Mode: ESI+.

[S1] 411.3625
(62.9092,0.03) (81.0702,0.21) [C6H9+] (95.0857,0.04) [C7H11+] (215.9654,0.04) (341.4123,0.05) (411.3625,1.00) [C29H47O+ precursor]
ID: The ion is C29H47O+. Likely class: Steroids and steroid derivatives. (p = 0.92). tR 577 s.
Candidates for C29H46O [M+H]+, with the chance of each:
37% Stigmasta-3,5-dien-7-one, CCC(CCC(C)C1CCC2C3C(=O)C=C4C=CCCC4(C)C3CCC12C)C(C)C
7% Calysterol, CC(C)C1=C(CC(C)C2CCC3C4CC=C5CC(O)CCC5(C)C4CCC23C)C1C
6% CCC(CCC(C)C1CCC2C3CC=C4CC(=O)C=CC4(C)C3CCC12C)C(C)C
5% CCC(CCC(C)C1CCC2C3CC(=O)C4=CC=CCC4(C)C3CCC12C)C(C)C
45% not listed

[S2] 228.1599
(70.0655,0.30) [C4H8N+] (95.0857,0.12) [C7H11+] (97.1019,0.07) [C7H13+] (98.0604,0.33) [C5H8NO+] (110.0716,0.13) (114.0551,0.10) [C5H8NO2+] (123.0811,0.06) [C8H11O+] (189.8134,0.06) (210.1489,0.28) [C12H20NO2+ loss of H2O] (228.1596,1.00) [C12H22NO3+ precursor]
ID: The ion is C12H22NO3+. (p = 0.99). tR 211 s.

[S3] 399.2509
(55.0548,0.36) [C4H7+] (57.0705,1.00) [C4H9+] (83.0859,0.35) [C6H11+] (98.9844,0.08) [H4O4P+] (101.0963,0.50) [C6H13O+] (119.0855,0.06) [C9H11+] (143.0110,0.11) [C2H8O5P+] (155.0703,0.07) [C8H11O3+] (199.0732,0.88) [C6H16O5P+] (299.1619,0.28) [C12H28O6P+]
ID: The ion is C18H40O7P+. Likely class: Organic phosphoric acids and derivatives. (p = 1.00). tR 391 s.

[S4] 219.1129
(84.9598,0.06) (87.0442,0.09) [C4H7O2+] (119.0599,0.07) [C7H7N2+] (133.0174,0.06) (138.9894,0.04) (172.9531,0.08) (189.1031,0.27) [C11H13N2O+ loss of CH2O] (191.0593,0.11) (201.1015,0.07) (219.1131,1.00) [C12H15N2O2+ precursor]
ID: The ion is C12H15N2O2+. (p = 0.93). tR 39 s.

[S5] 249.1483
(59.0497,0.09) [C3H7O+] (81.0338,0.08) [C5H5O+] (84.9599,0.16) (99.0442,0.07) [C5H7O2+] (123.0442,0.24) [C7H7O2+] (137.0600,0.09) [C8H9O2+] (141.0551,0.07) [C7H9O3+] (161.0605,0.08) [C10H9O2+ loss of C5H12O] (192.9112,0.18) (249.1488,1.00) [C15H21O3+ precursor]
ID: Likely formula C15H20O3 ([M+H]+, ion C15H21O3+). Likely class: Prenol lipids. (p = 0.91). tR 283 s.
Candidates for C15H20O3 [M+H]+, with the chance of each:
48% Atractylenolide III, C=C1CCCC2(C)CC3(O)OC(=O)C(C)=C3CC12
52% not listed

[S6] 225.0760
(123.0443,0.43) [C7H7O2+] (139.0390,0.34) [C7H7O3+ loss of C4H6O2] (147.0918,0.10) (151.0759,0.05) [C9H11O2+ loss of C2H2O3] (163.0392,0.04) [C9H7O3+ loss of C2H6O2] (165.0554,0.19) [C9H9O3+ loss of C2H4O2] (165.1027,0.05) (179.0711,0.24) [C10H11O3+ loss of CH2O2] (193.0973,0.13) (225.0760,1.00) [C11H13O5+ precursor]
ID: Likely formula C11H12O5 ([M+H]+, ion C11H13O5+). (p = 0.86). tR 164 s.

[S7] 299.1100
(57.0102,0.05) (81.0167,0.07) (195.0628,0.16) [C8H12NaO4+] (212.8237,0.06) (213.0736,0.41) [C8H14NaO5+ loss of C4H6O2] (213.0919,0.07) (299.1117,1.00) [C12H20NaO7+ precursor]
ID: The ion is C12H20NaO7+. (p = 0.97). tR 187 s.

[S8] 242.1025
(55.0548,0.24) [C4H7+] (83.0494,0.17) [C5H7O+] (101.0599,0.57) [C5H9O2+] (123.0553,0.19) (124.0395,0.86) [C6H6NO2+] (125.0238,0.17) [C6H5O3+] (142.0501,0.37) [C6H8NO3+] (223.1084,0.26) (224.0921,0.73) [C11H14NO4+ loss of H2O] (242.1017,1.00) [C11H16NO5+ precursor]
ID: Likely formula C11H15NO5 ([M+H]+, ion C11H16NO5+). (p = 0.91). tR 24 s.

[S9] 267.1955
(71.0861,0.34) [C5H11+] (81.0338,0.41) [C5H5O+] (83.0496,0.25) [C5H7O+] (85.0652,0.30) [C5H9O+] (99.0810,0.28) [C6H11O+] (107.0494,1.00) [C7H7O+] (109.0286,0.31) [C6H5O2+] (151.1121,0.70) [C10H15O+] (249.1858,0.33) [C16H25O2+ loss of H2O] (267.1961,0.69) [C16H27O3+ precursor]
ID: The ion is C16H27O3+. (p = 0.99). tR 319 s.

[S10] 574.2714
(81.0339,0.14) [C5H5O+] (95.0494,0.14) [C6H7O+] (99.0440,0.28) [C5H7O2+] (109.0289,0.10) [C6H5O2+] (127.0389,0.10) [C6H7O3+] (127.0754,0.09) [C7H11O2+] (141.0548,0.22) [C7H9O3+] (155.0706,1.00) [C8H11O3+] (159.0657,0.11) [C7H11O4+] (173.0811,0.17) [C8H13O4+]
ID: Likely formula C23H40O15 ([M+NH4]+, ion C23H44NO15+). (p = 0.81). tR 290 s.

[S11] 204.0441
(56.9654,0.06) (84.0445,0.03) [C4H6NO+] (84.9599,0.12) (95.0607,0.06) [C5H7N2+] (122.0716,0.12) [C6H8N3+ loss of H2O3S] (126.0552,0.04) [C6H8NO2+ loss of H2N2OS] (138.0554,0.06) (144.0666,0.05) [C6H10NO3+ loss of N2S] (187.0414,0.03) [C6H9N3O2S+•] (204.0442,1.00) [C6H10N3O3S+ precursor]
ID: The ion is C6H10N3O3S+. This ion alone may not settle the call. (p = 0.95). tR 142 s.

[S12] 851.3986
(81.0338,0.05) [C5H5O+] (95.0494,0.05) [C6H7O+] (99.0443,0.06) [C5H7O2+] (125.0599,0.03) (141.0547,0.11) [C7H9O3+] (155.0707,0.27) [C8H11O3+] (163.9461,0.04) (437.1942,1.00) [C24H30NaO6+] (438.1995,0.10) (516.0578,0.03)
ID: The ion is C48H60NaO12+. Likely class: Steroids and steroid derivatives. (p = 0.92). tR 334 s.

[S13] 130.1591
(57.0704,0.20) [C4H9+ loss of C4H11N] (74.0968,0.26) [C4H12N+ loss of C4H8] (75.1001,0.01) (88.1123,0.01) (130.1592,1.00) [C8H20N+ precursor]
ID: The ion is C8H20N+. Likely class: Organonitrogen compounds. (p = 1.00). tR 708 s.

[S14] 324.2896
(60.0450,0.07) [C2H6NO+] (69.0705,0.05) [C5H9+] (71.0859,0.05) [C5H11+] (83.0859,0.12) [C6H11+] (97.1009,0.06) [C7H13+] (148.8534,0.05) (238.2955,0.05) (252.2698,0.07) [C17H34N+ loss of C3H4O2] (264.2688,1.00) [C18H34N+ loss of C2H4O2] (268.3121,0.06)
ID: The ion is C20H38NO2+. Likely class: Sphingolipids. (p = 1.00). tR 410 s.

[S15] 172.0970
(72.0447,0.22) [C3H6NO+] (84.0446,0.20) [C4H6NO+ loss of C4H8O2] (85.0287,0.33) [C4H5O2+ loss of C4H9NO] (88.0759,0.23) [C4H10NO+ loss of C4H4O2] (89.0710,0.30) (108.0810,0.12) [C7H10N+ loss of CH2O2 + H2O] (126.0915,0.97) [C7H12NO+ loss of CH2O2] (148.9772,0.31) (154.0864,1.00) [C8H12NO2+ loss of H2O] (172.0968,0.24) [C8H14NO3+ precursor]
ID: Likely formula C8H13NO3 ([M+H]+, ion C8H14NO3+). (p = 0.77). tR 68 s.

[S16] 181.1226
(79.0547,0.35) [C6H7+] (83.0495,0.42) [C5H7O+ loss of C6H10O] (93.0703,0.56) [C7H9+ loss of C4H8O2] (97.0650,0.32) [C6H9O+ loss of C5H8O] (111.0808,0.92) [C7H11O+ loss of C4H6O] (121.1013,0.54) [C9H13+ loss of C2H4O2] (140.0681,0.37) (163.1122,0.46) [C11H15O+ loss of H2O] (176.9812,0.38) (181.1222,1.00) [C11H17O2+ precursor]
ID: The ion is C11H17O2+. Possibly formed in the source. (p = 1.00). tR 211 s.

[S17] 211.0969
(70.0656,0.06) (84.9600,0.31) (85.0651,0.32) [C5H9O+] (102.9710,0.07) (107.0847,0.07) (127.0390,0.89) [C6H7O3+ loss of C5H8O] (139.0390,1.00) [C7H7O3+ loss of C4H8O] (153.0549,0.92) [C8H9O3+ loss of C3H6O] (193.0862,0.09) [C11H13O3+ loss of H2O] (211.0962,0.69) [C11H15O4+ precursor]
ID: Likely formula C11H14O4 ([M+H]+, ion C11H15O4+). (p = 0.86). tR 182 s.

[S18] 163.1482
(79.0545,0.20) [C6H7+ loss of C6H12] (81.0703,0.31) [C6H9+ loss of C6H10] (93.0701,0.40) [C7H9+ loss of C5H10] (95.0856,0.23) [C7H11+ loss of C5H8] (107.0857,0.64) [C8H11+ loss of C4H8] (113.9639,0.38) (121.1014,0.42) [C9H13+ loss of C3H6] (131.9744,0.18) (140.0304,0.22) (163.1485,1.00) [C12H19+ precursor]
ID: The ion is C12H19+. (p = 0.99). tR 279 s.

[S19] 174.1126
(69.0339,0.16) [C4H5O+] (70.0655,0.14) (86.0604,0.07) [C4H8NO+ loss of C4H8O2] (87.0443,0.91) [C4H7O2+ loss of C4H9NO] (88.0759,1.00) [C4H10NO+ loss of C4H6O2] (114.0914,0.11) [C6H12NO+ loss of C2H4O2] (126.0914,0.05) (144.1023,0.10) (156.1026,0.07) [C8H14NO2+ loss of H2O] (174.1128,0.24) [C8H16NO3+ precursor]
ID: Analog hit: 3-hydroxybutyroyl alanine | CC(O)CC(=O)NC(C)C(=O)O | [M+H]+ | delta -1.9793 | +CH2 -O. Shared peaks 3, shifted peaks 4. Ion C8H16NO3+, neutral C8H15NO3. Treat the relationship as a lead only. tR 32 s.

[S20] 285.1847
(81.0703,0.07) [C6H9+] (105.0702,0.07) [C8H9+] (107.0857,0.10) [C8H11+] (131.0859,0.07) [C10H11+] (157.1013,0.07) [C12H13+] (183.1173,0.18) [C14H15+] (197.1322,0.08) [C15H17+ loss of C4H8O2] (229.1229,0.17) [C15H17O2+ loss of C4H8] (239.1807,0.30) [C18H23+ loss of CH2O2] (285.1847,1.00) [C19H25O2+ precursor]
ID: The ion is C19H25O2+. (p = 1.00). tR 177 s.

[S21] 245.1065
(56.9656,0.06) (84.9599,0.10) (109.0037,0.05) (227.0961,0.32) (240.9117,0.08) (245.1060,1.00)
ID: Unassigned. tR 228 s.

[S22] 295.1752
(87.0442,1.00) [C4H7O2+] (88.0476,0.02) (89.0597,0.10) [C4H9O2+] (101.0600,0.14) [C5H9O2+] (133.0862,0.06) [C6H13O3+]
ID: Likely formula C13H26O7 ([M+H]+, ion C13H27O7+). (p = 0.94). tR 167 s.

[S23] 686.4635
(107.0493,0.10) [C7H7O+] (149.0599,0.10) [C9H9O2+] (215.2414,0.08) (219.1747,0.24) [C15H23O+] (242.0910,0.07) (279.1224,1.00) [C15H19O5+] (280.1275,0.07) (445.1878,0.47) [C24H29O8+] (628.8107,0.07) (681.2056,0.07)
ID: Likely formula C40H60O8 ([M+NH4]+, ion C40H64NO8+). Likely class: Benzene and substituted derivatives. (p = 0.92). tR 520 s.
Candidates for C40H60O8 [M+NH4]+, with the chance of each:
19% CC(C)(C)c1cc(CCC(=O)OCC2(COC(=O)CCc3cc(C(C)(C)C)c(O)c(C(C)(C)C)c3)COCOC2)cc(C(C)(C)C)c1O (in silico)
5% CC(COC=O)(COC(=O)CCc1cc(C(C)(C)C)c(O)c(C(C)(C)C)c1)COC(=O)CCc1cc(C(C)(C)C)c(O)c(C(C)(C)C)c1
76% not listed

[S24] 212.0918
(55.0548,0.22) [C4H7+] (70.0655,0.34) [C4H8N+] (83.0494,0.15) [C5H7O+] (101.0598,0.45) [C5H9O2+] (111.0556,0.10) (112.0394,0.78) [C5H6NO2+] (166.0865,0.33) [C9H12NO2+ loss of CH2O2] (194.0807,0.11) [C10H12NO3+ loss of H2O] (195.1128,0.13) (212.0921,1.00) [C10H14NO4+ precursor]
ID: Likely formula C10H13NO4 ([M+H]+, ion C10H14NO4+). (p = 0.90). tR 26 s.

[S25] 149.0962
(89.9401,0.21) (91.0544,0.35) [C7H7+ loss of C3H6O] (93.0701,0.23) [C7H9+ loss of C3H4O] (107.9506,0.20) (109.0650,0.37) [C7H9O+ loss of C3H4] (121.0650,0.94) [C8H9O+ loss of C2H4] (121.1015,0.20) [C9H13+ loss of CO] (122.0193,0.34) (130.9666,0.23) (149.0965,1.00) [C10H13O+ precursor]
ID: The ion is C10H13O+. (p = 1.00). tR 148 s.

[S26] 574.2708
(81.0336,0.14) [C5H5O+] (85.0287,0.11) [C4H5O2+] (95.0494,0.11) [C6H7O+] (99.0443,0.27) [C5H7O2+] (109.0287,0.11) [C6H5O2+] (111.0443,0.10) [C6H7O2+] (141.0548,0.27) [C7H9O3+] (155.0706,1.00) [C8H11O3+] (159.0657,0.10) [C7H11O4+] (173.0813,0.16) [C8H13O4+]
ID: Likely formula C23H40O15 ([M+NH4]+, ion C23H44NO15+). (p = 0.81). tR 321 s.

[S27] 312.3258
(57.0700,0.04) [C4H9+] (71.0860,0.04) [C5H11+] (73.0287,0.09) (87.8677,0.05) (171.0084,0.06) (235.9029,0.05) (256.2632,0.19) [C16H34NO+ loss of C4H8] (312.3260,1.00) [C20H42NO+ precursor]
ID: The ion is C20H42NO+. (p = 0.97). tR 517 s.
Candidates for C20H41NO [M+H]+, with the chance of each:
14% N-tert-butylhexadecanamide, CCCCCCCCCCCCCCCC(=O)NC(C)(C)C
9% Palmitamide, N-isobutyl-, CCCCCCCCCCCCCCCC(=O)NCC(C)C
5% N-butylhexadecanamide, CCCCCCCCCCCCCCCC(=O)NCCCC
72% not listed

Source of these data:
Organism: Homo sapiens
MS platform: Q Exactive
Study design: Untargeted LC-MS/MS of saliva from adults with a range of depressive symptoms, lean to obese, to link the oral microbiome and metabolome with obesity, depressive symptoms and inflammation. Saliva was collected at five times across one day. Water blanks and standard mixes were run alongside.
Sample metadata: time: 10:00 h; extract: 80% methanol; material: saliva
Title: SEED - Saliva Dataset
Tags: saliva, human, SEED
MassIVE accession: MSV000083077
